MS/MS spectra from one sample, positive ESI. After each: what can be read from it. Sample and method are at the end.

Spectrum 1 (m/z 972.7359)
strong (>30%): 264.2689 [C18H34N+] 630.6196 [C42H80NO2+]
medium (5-30%): 954.7247 [C54H100NO12+ (loss of H2O)] 612.6088 [C42H78NO+] 282.2796 [C18H36NO+] 252.2689 [C17H34N+]
Result: C54H102NO13+; most likely C54H101NO13 as [M+H]+. No structure assigned. Class: Sphingolipids. It comes off at 8.9 min. CE 35.

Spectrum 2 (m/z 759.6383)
strong (>30%): 184.0735 [C5H15NO4P+]
medium (5-30%): 124.9998 [C2H6O4P+] 86.0963 [C5H12N+]
weak (<5%): 759.6406 [C43H88N2O6P+ (precursor)]
Result: C43H88N2O6P+; most likely C43H87N2O6P as [M+H]+. No structure assigned. Class: Sphingolipids. It comes off at 8.3 min. CE 35.

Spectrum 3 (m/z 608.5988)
strong (>30%): 250.2532 [C17H32N+] 236.2375 [C16H30N+] 590.5880 [C39H76NO2+ (loss of H2O)] 264.2690 [C18H34N+]
medium (5-30%): 268.2638 [C17H34NO+] 572.5771 [C39H74NO+ (loss of 2 H2O)] 238.2531 [C16H32N+] 82.0651 [C5H8N+] 254.2481 [C16H32NO+]
weak (<5%): 224.2378 [C15H30N+]
Result: [M+H]+ of Cer 39:1;O2, C39H77NO3 (rule-based lipid annotation). It comes off at 9.7 min. CE 35.

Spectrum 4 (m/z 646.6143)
strong (>30%): 262.2532 [C18H32N+] 264.2689 [C18H34N+] 628.6035 [C42H78NO2+ (loss of H2O)]
medium (5-30%): 610.5928 [C42H76NO+ (loss of 2 H2O)] 282.2795 [C18H36NO+] 280.2637 [C18H34NO+] 82.0651 [C5H8N+] 250.2530 [C17H32N+] 252.2689 [C17H34N+]
weak (<5%): 598.5941
Result: [M+H]+ of Cer 42:3;O2, C42H79NO3 (rule-based lipid annotation). It comes off at 9.3 min. CE 35.

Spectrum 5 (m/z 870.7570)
strong (>30%): 853.7288 [C55H97O6+ (loss of NH3)] 575.5043 [C37H67O4+] 599.5041 [C39H67O4+] 571.4731 [C37H63O4+] 261.2216 [C18H29O+]
medium (5-30%): 597.4896 [C39H65O4+] 95.0855 [C7H11+] 573.4897 [C37H65O4+] 243.2104 [C18H27+] 93.0699 [C7H9+]
Result: Lipid: TG 52:5 (C55H96O6, [M+NH4]+). It comes off at 10.1 min. CE 35.

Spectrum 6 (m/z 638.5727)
strong (>30%): 339.2899 [C21H39O3+] 603.5355 [C39H71O4+ (loss of H2O + NH3)]
medium (5-30%): 95.0853 [C7H11+] 265.2528 [C18H33O+]
weak (<5%): 81.0697 [C6H9+] 135.1167 [C10H15+] 83.0853 [C6H11+] 121.1010 [C9H13+] 109.1010 97.1010
Result: Fragments are those of a diacylglycerol. Mass fits DG 18:1_18:1, C39H72O5, as [M+NH4]+. Chain lengths come from the fragments; sn-positions and double-bond positions are open. It comes off at 9.2 min. CE 35.

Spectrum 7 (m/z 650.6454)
strong (>30%): 264.2688 [C18H34N+] 632.6348 [C42H82NO2+ (loss of H2O)]
medium (5-30%): 282.2793 [C18H36NO+] 252.2688 [C17H34N+] 614.6241 [C42H80NO+ (loss of 2 H2O)]
weak (<5%): 82.0651 602.6245 368.3897
Result: Cer 18:1;O2/24:0, C42H83NO3, [M+H]+; ceramide by its class-specific fragments. It comes off at 10.5 min. CE 35.

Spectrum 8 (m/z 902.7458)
strong (>30%): 293.2113 [C18H29O3+] 573.4882 [C37H65O4+] 603.4627 [C37H63O6+] 575.5040 [C37H67O4+] 613.4832 [C39H65O5+] 631.4937 [C39H67O6+] 95.0854 [C7H11+] 851.7130 597.4886 [C39H65O4+] 587.4669 [C37H63O5+]
Result: C55H100NO8+; most likely C55H96O8 as [M+NH4]+. No structure assigned. Class: Glycerolipids. It comes off at 9.6 min. CE 35.

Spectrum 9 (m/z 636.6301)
strong (>30%): 264.2690 [C18H34N+] 618.6198 [C41H80NO2+ (loss of H2O)]
medium (5-30%): 250.2532 [C17H32N+] 282.2795 [C18H36NO+] 252.2689 [C17H34N+] 600.6091 [C41H78NO+ (loss of 2 H2O)]
weak (<5%): 82.0651 588.6088
Result: Cer 18:1;O2/23:0, C41H81NO3, [M+H]+; ceramide by its class-specific fragments. It comes off at 10.2 min. CE 35.

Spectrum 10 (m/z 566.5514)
strong (>30%): 264.2688 [C18H34N+]
medium (5-30%): 548.5408 [C36H70NO2+ (loss of H2O)] 282.2794 [C18H36NO+] 252.2689 [C17H34N+] 530.5303 [C36H68NO+ (loss of 2 H2O)]
weak (<5%): 236.2375 [C16H30N+] 82.0651 518.5302
Result: Head-group and chain ions give ceramide: Cer 18:1;O2/18:0, C36H71NO3, [M+H]+. It comes off at 8.6 min. CE 35.

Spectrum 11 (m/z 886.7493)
strong (>30%): 277.2166 [C18H29O2+] 587.4677 [C37H63O5+] 575.5042 [C37H67O4+] 615.4992 [C39H67O5+] 613.4836 [C39H65O5+] 589.4836 [C37H65O5+]
medium (5-30%): 549.4888 [C35H65O4+] 798.6315 151.1118 [C10H15O+] 851.7116 [C55H95O6+ (loss of H2O + NH3)]
Result: Tentative composition C55H100NO7+. It comes off at 10.4 min. CE 35.

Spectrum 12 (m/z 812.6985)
strong (>30%): 264.2689 [C18H34N+]
medium (5-30%): 794.6878 [C48H92NO7+ (loss of H2O)] 632.6351 [C42H82NO2+ (loss of C6H12O6)] 614.6245 [C42H80NO+ (loss of C6H14O7)] 282.2795 [C18H36NO+] 252.2689 [C17H34N+]
weak (<5%): 616.6399 368.3902
Result: Level 3: HexCer 18:1;O2/24:0 | C48H93NO8 | [M+H]+. It comes off at 9.9 min. CE 35.

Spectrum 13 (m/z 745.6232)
strong (>30%): 184.0735 [C5H15NO4P+]
medium (5-30%): 124.9998 [C2H6O4P+] 86.0963 [C5H12N+]
weak (<5%): 185.0769
Result: Lipid: SM 37:1;O2 (C42H85N2O6P, [M+H]+). Sum composition; the individual chains are not resolved. It comes off at 7.9 min. CE 35.

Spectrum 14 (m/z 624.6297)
strong (>30%): 606.6192 [C40H80NO2+ (loss of H2O)] 284.2950 [C18H38NO+]
medium (5-30%): 340.3582 [C22H46NO+] 624.6296 [C40H82NO3+ (precursor)] 266.2844 [C18H36N+] 89.0596 588.6086 [C40H78NO+ (loss of 2 H2O)] 302.3058 [C18H40NO2+] 133.0859
weak (<5%): 254.2843 [C17H36N+]
Result: [M+H]+ of Cer 40:0;O2, C40H81NO3; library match, given at the level the spectrum supports. Only the total of carbons and double bonds is known. Class: ceramide. It comes off at 10.2 min. CE 35.

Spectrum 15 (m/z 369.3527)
strong (>30%): 369.3527 [C27H45+ (precursor)] 147.1169 [C11H15+] 95.0855 [C7H11+] 161.1326 [C12H17+] 81.0698 [C6H9+] 109.1011 [C8H13+]
medium (5-30%): 135.1168 [C10H15+] 105.0698 [C8H9+] 133.1012 107.0856 [C8H11+]
Result: Ion formula C27H45+; adduct and structure open. Class: Steroids and steroid derivatives. It comes off at 8.8 min. CE 35.

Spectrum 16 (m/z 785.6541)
strong (>30%): 184.0735 [C5H15NO4P+]
medium (5-30%): 124.9998 [C2H6O4P+] 86.0963 [C5H12N+]
weak (<5%): 785.6561 [C45H90N2O6P+ (precursor)]
Result: [M+H]+ of SM 40:2;O2, C45H89N2O6P. It comes off at 8.4 min. CE 35.

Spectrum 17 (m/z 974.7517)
strong (>30%): 264.2688 [C18H34N+] 632.6348
medium (5-30%): 956.7397 282.2793 [C18H36NO+] 614.6240 [C42H80NO+] 252.2687 [C17H34N+]
weak (<5%): 794.6866 [C48H92NO7+ (loss of C6H12O6)] 603.5358
Result: Hex2Cer 18:1;O2/24:0, C54H103NO13, [M+H]+ (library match). Class: dihexosylceramide. It comes off at 9.6 min. CE 35.

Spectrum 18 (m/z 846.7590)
strong (>30%): 573.4883 [C37H65O4+] 829.7258 [C53H97O6+ (loss of NH3)]
medium (5-30%): 551.5044 [C35H67O4+] 184.0738 95.0855 [C7H11+] 589.4857 842.5804 204.7621 540.8469 536.3683
Result: triacylglycerol; TG 50:3; C53H96O6; [M+NH4]+. It comes off at 10.4 min. CE 35.

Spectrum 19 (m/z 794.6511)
strong (>30%): 495.3691 [C29H51O6+] 759.6143 [C47H83O7+ (loss of H2O + NH3)] 213.1122 [C11H17O4+] 603.5350 [C39H71O4+ (loss of C8H17NO4)]
medium (5-30%): 477.3587 [C29H49O5+] 175.0966 [C8H15O4+] 111.0802 [C7H11O+] 157.0860 [C8H13O3+] 95.0854 [C7H11+] 121.1011 [C9H13+]
Result: C47H88NO8+; most likely C47H84O8 as [M+NH4]+. No structure assigned. Class: Glycerolipids. It comes off at 9.1 min. CE 35.

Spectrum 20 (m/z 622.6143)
strong (>30%): 264.2689 [C18H34N+]
medium (5-30%): 604.6033 [C40H78NO2+ (loss of H2O)] 282.2794 [C18H36NO+] 252.2688 [C17H34N+] 586.5927 [C40H76NO+ (loss of 2 H2O)]
weak (<5%): 236.2375 [C16H30N+] 82.0651 574.5929
Result: Fragments are those of a ceramide. Mass fits Cer 18:1;O2/22:0, C40H79NO3, as [M+H]+. It comes off at 9.9 min. CE 35.

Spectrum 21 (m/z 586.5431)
strong (>30%): 313.2740 [C19H37O3+] 551.5040 [C35H67O4+ (loss of H2O + NH3)]
medium (5-30%): 89.0596 569.4380 133.0858 85.1011 [C6H13+] 109.1011 [C8H13+] 95.0855 [C7H11+] 177.1124 81.0698 [C6H9+]
Result: [M+NH4]+ of DG 16:0_16:0, C35H68O5 (rule-based lipid annotation). It comes off at 9.1 min. CE 35.

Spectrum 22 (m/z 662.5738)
strong (>30%): 341.3060 [C21H41O3+]
medium (5-30%): 627.5360 [C41H71O4+ (loss of H2O + NH3)] 287.2373 [C20H31O+] 269.2268 [C20H29+] 361.2748 [C23H37O3+] 203.1797 [C15H23+] 95.0855 [C7H11+] 133.1012 81.0698 [C6H9+] 119.0856 [C9H11+]
Result: Level 3: DG 18:0_20:4 | C41H72O5 | [M+NH4]+. It comes off at 9.1 min. CE 35.

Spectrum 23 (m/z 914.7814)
strong (>30%): 879.7448 [C57H99O6+ (loss of H2O + NH3)] 597.4890 [C39H65O4+] 601.5199 [C39H69O4+] 599.5048 [C39H67O4+]
medium (5-30%): 261.2215 [C18H29O+] 95.0854 [C7H11+] 575.5048 [C37H67O4+] 243.2111 [C18H27+] 93.0698 [C7H9+] 135.1167 [C10H15+]
Result: C57H104NO7+; most likely C57H100O7 as [M+NH4]+. No structure assigned. Class: Glycerolipids. It comes off at 10.3 min. CE 35.

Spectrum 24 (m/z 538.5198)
strong (>30%): 264.2688 [C18H34N+]
medium (5-30%): 520.5096 [C34H66NO2+ (loss of H2O)] 282.2794 [C18H36NO+] 252.2688 [C17H34N+] 502.4991 [C34H64NO+ (loss of 2 H2O)]
weak (<5%): 490.4991 82.0651 256.2638
Result: ceramide; Cer 18:1;O2/16:0; C34H67NO3; [M+H]+. It comes off at 7.8 min. CE 35.

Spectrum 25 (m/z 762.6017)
strong (>30%): 184.0735 [C5H15NO4P+]
medium (5-30%): 762.6018 [C42H85NO8P+ (precursor)] 124.9999 [C2H6O4P+] 86.0964 [C5H12N+]
weak (<5%): 185.0769
Result: Fragments are those of a phosphatidylcholine. Mass fits PC 34:0, C42H84NO8P, as [M+H]+. It comes off at 8.2 min. CE 35.

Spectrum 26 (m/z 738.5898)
strong (>30%): 493.3902 [C30H53O5+] 549.4885 [C35H65O4+ (loss of C8H15NO4)] 439.3427 [C26H47O5+] 465.3586 [C28H49O5+] 439.3062 [C25H43O6+] 467.3737 [C28H51O5+] 603.5356 [C39H71O4+ (loss of C4H9NO4)] 109.1011 [C8H13+]
medium (5-30%): 339.2905 [C21H39O3+] 369.3525 [C27H45+]
Result: Tentative composition C43H80NO8+. It comes off at 8.8 min. CE 35.

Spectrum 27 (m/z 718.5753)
strong (>30%): 184.0748 [C12H10NO+]
medium (5-30%): 718.5811 [C40H81NO7P+ (precursor)] 86.0970 [C5H12N+] 125.0007 [C2H6O4P+]
Result: C40H81NO7P+; most likely C40H80NO7P as [M+H]+. No structure assigned. Class: Glycerophospholipids. It comes off at 7.8 min. CE 35.

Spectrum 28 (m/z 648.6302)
strong (>30%): 264.2689 [C18H34N+] 630.6194 [C42H80NO2+ (loss of H2O)]
medium (5-30%): 282.2794 [C18H36NO+] 612.6086 [C42H78NO+ (loss of 2 H2O)] 252.2688 [C17H34N+]
weak (<5%): 600.6089 82.0651
Result: Level 3: Cer 18:1;O2/24:1 | C42H81NO3 | [M+H]+. It comes off at 9.9 min. CE 35.

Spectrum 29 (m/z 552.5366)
strong (>30%): 264.2689 [C18H34N+]
medium (5-30%): 534.5253 [C35H68NO2+ (loss of H2O)] 250.2531 [C17H32N+] 282.2793 [C18H36NO+] 252.2688 [C17H34N+] 516.5146 [C35H66NO+ (loss of 2 H2O)]
weak (<5%): 82.0651 504.5154 278.2845 268.2637
Result: Lipid: Cer 18:1;O2/17:0 (C35H69NO3, [M+H]+). It comes off at 8.2 min. CE 35.

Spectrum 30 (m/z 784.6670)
strong (>30%): 264.2689 [C18H34N+]
medium (5-30%): 766.6566 [C46H88NO7+ (loss of H2O)] 604.6035 [C40H78NO2+ (loss of C6H12O6)] 586.5930 [C40H76NO+ (loss of C6H14O7)] 282.2795 [C18H36NO+] 252.2688 [C17H34N+]
weak (<5%): 340.3584 236.2375 588.6088 574.5917
Result: hexosylceramide; HexCer 18:1;O2/22:0; C46H89NO8; [M+H]+. Double-bond positions are not determined. It comes off at 9.2 min. CE 35.

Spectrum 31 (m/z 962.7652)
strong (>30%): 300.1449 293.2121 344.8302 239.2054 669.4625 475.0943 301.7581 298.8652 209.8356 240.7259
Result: No confident match or formula. It comes off at 7.9 min. CE 35.

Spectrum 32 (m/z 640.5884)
strong (>30%): 605.5507 [C39H73O4+ (loss of H2O + NH3)] 341.3056 [C21H41O3+] 339.2899 [C21H39O3+]
medium (5-30%): 95.0854 [C7H11+] 109.1011 [C8H13+] 81.0698 [C6H9+] 97.1011 [C7H13+] 83.0854 [C6H11+]
weak (<5%): 85.1011 [C6H13+] 121.1011
Result: diacylglycerol; DG 18:0_18:1; C39H74O5; [M+NH4]+. It comes off at 9.8 min. CE 35.

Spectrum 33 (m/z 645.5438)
strong (>30%): 645.5445 [C39H74NaO5+ (precursor)] 89.0596
medium (5-30%): 133.0859 177.1122
weak (<5%): 85.1012 [C6H13+] 460.2846 87.0439 [C4H7O2+] 117.0909 [C6H13O2+] 221.1384 199.1255
Result: Tentative composition C39H74NaO5+. It comes off at 9.8 min. CE 35.

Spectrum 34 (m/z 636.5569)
strong (>30%): 601.5198 [C39H69O4+ (loss of H2O + NH3)] 339.2901 [C21H39O3+]
medium (5-30%): 337.2742 [C21H37O3+] 81.0698 [C6H9+] 95.0854 [C7H11+] 109.1011 [C8H13+] 121.1011 [C9H13+]
weak (<5%): 83.0854 [C6H11+] 97.1011 [C7H13+] 93.0698
Result: Level 3: DG 18:1_18:2 | C39H70O5 | [M+NH4]+. It comes off at 8.6 min. CE 35.

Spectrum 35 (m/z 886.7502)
strong (>30%): 851.7122 [C55H95O6+ (loss of H2O + NH3)] 597.4885 [C39H65O4+] 573.4883 [C37H65O4+] 571.4727 [C37H63O4+]
medium (5-30%): 261.2216 [C18H29O+] 547.4732 [C35H63O4+] 259.2060 [C18H27O+] 95.0855 [C7H11+] 587.4679 [C37H63O5+] 575.5032 [C37H67O4+]
Result: C55H100NO7+; most likely C55H96O7 as [M+NH4]+. No structure assigned. Class: Glycerolipids. It comes off at 9.8 min. CE 35.

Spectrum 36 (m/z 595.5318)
strong (>30%): 577.5195 [C37H69O4+ (loss of H2O)]
medium (5-30%): 313.2740 [C19H37O3+] 339.2906 [C21H39O3+] 95.0855 [C7H11+] 83.0855 [C6H11+] 109.1014 [C8H13+] 369.3516 89.0597 97.1012 [C7H13+] 265.2528 [C18H33O+]
Result: C37H71O5+; most likely C37H70O5 as [M+H]+. No structure assigned. Class: Glycerolipids. It comes off at 9.1 min. CE 35.

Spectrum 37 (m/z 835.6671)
strong (>30%): 835.6664 [C47H93N2NaO6P+ (precursor)] 776.5934 [C44H84NNaO6P+ (loss of C3H9N)] 652.6008
medium (5-30%): 146.9812 [C2H5NaO4P+]
weak (<5%): 612.6074
Result: [M+Na]+ of SM 42:2;O2, C47H93N2O6P. It comes off at 9.0 min. CE 35.

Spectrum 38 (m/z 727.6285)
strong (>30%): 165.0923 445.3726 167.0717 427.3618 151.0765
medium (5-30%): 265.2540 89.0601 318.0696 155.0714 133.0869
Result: No confident match or formula. It comes off at 10.5 min. CE 35.

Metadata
Sample origin: Homo sapiens
MS platform: Obitrap ID-X Tribrid
Clinical group: deceased body donor
Method: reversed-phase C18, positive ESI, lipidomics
Material: tibial bone
Time: 2-10 days (fresh, pre-placement)
Decomposition stage: Fresh
Project: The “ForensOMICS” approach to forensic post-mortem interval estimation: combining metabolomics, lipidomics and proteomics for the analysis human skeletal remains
